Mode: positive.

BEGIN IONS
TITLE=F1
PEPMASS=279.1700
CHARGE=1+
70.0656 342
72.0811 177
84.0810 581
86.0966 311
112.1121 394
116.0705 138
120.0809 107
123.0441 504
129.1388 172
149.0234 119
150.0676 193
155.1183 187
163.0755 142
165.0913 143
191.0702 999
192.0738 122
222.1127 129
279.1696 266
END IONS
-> Tentative composition C15H23N2O3+. It comes off at 1.9 min.
Peak assignments: 279.1696 = precursor; 222.1127 = C12H16NO3+; 191.0702 = C11H11O3+; 165.0913 = C10H13O2+; 163.0755 = C10H11O2+; 155.1183 = C8H15N2O+; 150.0676 = C9H10O2+•; 149.0234 = C8H5O3+; 129.1388 = C7H17N2+; 123.0441 = C7H7O2+; 120.0809 = C8H10N+; 116.0705 = C5H10NO2+; 112.1121 = C7H14N+; 86.0966 = C5H12N+; 84.0810 = C5H10N+; 72.0811 = C4H10N+; 70.0656 = C4H8N+

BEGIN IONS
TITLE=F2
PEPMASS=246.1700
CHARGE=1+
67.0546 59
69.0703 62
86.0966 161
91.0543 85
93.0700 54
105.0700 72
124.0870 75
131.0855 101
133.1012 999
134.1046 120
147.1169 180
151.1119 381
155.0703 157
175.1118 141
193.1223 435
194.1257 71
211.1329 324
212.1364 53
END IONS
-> C12H24NO4+; most likely C12H20O4 as [M+NH4]+. No structure assigned. It comes off at 2.1 min.
Candidates for C12H20O4 [M+NH4]+, with the chance of each: 11-hydroxy-9,10-dihydrojasmonic acid, CC(O)CCCC1C(=O)CCC1CC(=O)O 0.19; 12-hydroxy-9,10-dihydrojasmonic acid, O=C(O)CC1CCC(=O)C1CCCCCO 0.03; none of these 0.78
Peak assignments: 211.1329 = C12H19O3+; 193.1223 = C12H17O2+; 175.1118 = C12H15O+; 151.1119 = C10H15O+; 147.1169 = C11H15+; 133.1012 = C10H13+; 131.0855 = C10H11+; 105.0700 = C8H9+; 93.0700 = C7H9+; 91.0543 = C7H7+; 69.0703 = C5H9+; 67.0546 = C5H7+

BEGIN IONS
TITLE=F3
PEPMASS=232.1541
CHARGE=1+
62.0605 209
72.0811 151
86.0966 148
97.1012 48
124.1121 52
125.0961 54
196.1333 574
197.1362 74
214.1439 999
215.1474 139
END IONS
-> The ion is C11H22NO4+. Class: Hydroxy acids and derivatives. It comes off at 2.2 min.
Peak assignments: 214.1439 = C11H20NO3+; 196.1333 = C11H18NO2+; 125.0961 = C8H13O+; 124.1121 = C8H14N+; 97.1012 = C7H13+; 86.0966 = C5H12N+; 72.0811 = C4H10N+; 62.0605 = C2H8NO+

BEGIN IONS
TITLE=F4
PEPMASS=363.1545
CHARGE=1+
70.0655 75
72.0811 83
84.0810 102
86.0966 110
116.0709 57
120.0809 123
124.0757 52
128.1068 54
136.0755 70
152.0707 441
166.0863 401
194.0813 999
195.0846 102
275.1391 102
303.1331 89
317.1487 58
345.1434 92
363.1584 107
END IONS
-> C18H23N2O6+; most likely C18H22N2O6 as [M+H]+. No structure assigned. It comes off at 2.4 min.
Peak assignments: 363.1584 = precursor; 345.1434 = C18H21N2O5+; 317.1487 = C17H21N2O4+; 303.1331 = C16H19N2O4+; 275.1391 = C15H19N2O3+; 194.0813 = C10H12NO3+; 166.0863 = C9H12NO2+; 152.0707 = C8H10NO2+; 136.0755 = C8H10NO+; 128.1068 = C7H14NO+; 124.0757 = C7H10NO+; 120.0809 = C8H10N+; 116.0709 = C5H10NO2+; 86.0966 = C5H12N+; 84.0810 = C5H10N+; 72.0811 = C4H10N+; 70.0655 = C4H8N+

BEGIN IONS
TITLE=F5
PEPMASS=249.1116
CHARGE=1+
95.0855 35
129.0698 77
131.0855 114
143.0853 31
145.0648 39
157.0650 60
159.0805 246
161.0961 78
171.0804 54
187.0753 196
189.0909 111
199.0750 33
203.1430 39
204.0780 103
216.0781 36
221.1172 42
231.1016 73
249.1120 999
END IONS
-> The ion is C14H17O4+. It comes off at 2.5 min.
Peak assignments: 249.1120 = precursor; 231.1016 = C14H15O3+; 221.1172 = C13H17O3+; 216.0781 = C13H12O3+•; 204.0780 = C12H12O3+•; 199.0750 = C13H11O2+; 189.0909 = C12H13O2+; 187.0753 = C12H11O2+; 171.0804 = C12H11O+; 161.0961 = C11H13O+; 159.0805 = C11H11O+; 157.0650 = C11H9O+; 145.0648 = C10H9O+; 143.0853 = C11H11+; 131.0855 = C10H11+; 129.0698 = C10H9+; 95.0855 = C7H11+

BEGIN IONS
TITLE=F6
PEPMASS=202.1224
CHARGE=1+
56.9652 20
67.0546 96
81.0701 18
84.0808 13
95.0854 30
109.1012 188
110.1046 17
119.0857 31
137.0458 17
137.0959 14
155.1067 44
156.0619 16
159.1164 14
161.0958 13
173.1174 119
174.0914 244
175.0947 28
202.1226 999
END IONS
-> The ion is C13H16NO+. It comes off at 2.5 min.
Peak assignments: 202.1226 = precursor; 174.0914 = C11H12NO+; 161.0958 = C11H13O+; 159.1164 = C12H15+; 137.0959 = C9H13O+; 119.0857 = C9H11+; 109.1012 = C8H13+; 95.0854 = C7H11+; 84.0808 = C5H10N+; 81.0701 = C6H9+; 67.0546 = C5H7+

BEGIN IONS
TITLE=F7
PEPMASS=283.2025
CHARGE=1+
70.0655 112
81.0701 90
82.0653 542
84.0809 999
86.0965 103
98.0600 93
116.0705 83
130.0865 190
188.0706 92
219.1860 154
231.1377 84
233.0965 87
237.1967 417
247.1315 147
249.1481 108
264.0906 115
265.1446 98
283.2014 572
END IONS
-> The ion is C15H27N2O3+. It comes off at 2.5 min.
Peak assignments: 283.2014 = precursor; 237.1967 = C14H25N2O+; 219.1860 = C14H23N2+; 130.0865 = C6H12NO2+; 116.0705 = C5H10NO2+; 98.0600 = C5H8NO+; 86.0965 = C5H12N+; 84.0809 = C5H10N+; 82.0653 = C5H8N+; 81.0701 = C6H9+; 70.0655 = C4H8N+

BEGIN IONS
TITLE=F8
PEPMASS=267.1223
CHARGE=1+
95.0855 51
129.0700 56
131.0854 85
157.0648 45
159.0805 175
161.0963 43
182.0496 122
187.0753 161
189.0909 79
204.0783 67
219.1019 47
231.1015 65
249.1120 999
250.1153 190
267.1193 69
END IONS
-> C14H19O5+; most likely C14H18O5 as [M+H]+. No structure assigned. It comes off at 2.5 min.
Peak assignments: 249.1120 = C14H17O4+; 231.1015 = C14H15O3+; 219.1019 = C13H15O3+; 189.0909 = C12H13O2+; 187.0753 = C12H11O2+; 161.0963 = C11H13O+; 159.0805 = C11H11O+; 157.0648 = C11H9O+; 131.0854 = C10H11+; 129.0700 = C10H9+; 95.0855 = C7H11+

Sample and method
Organism or sample type: Mus musculus
Acquired on: Q Exactive
Preparation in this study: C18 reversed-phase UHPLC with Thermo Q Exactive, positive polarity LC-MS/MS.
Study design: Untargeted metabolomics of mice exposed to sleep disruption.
Treatment: sleep disruption (group not specified)
Strain: C57BL/6N
Method: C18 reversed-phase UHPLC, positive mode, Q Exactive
Data set: ONR MouseStudy
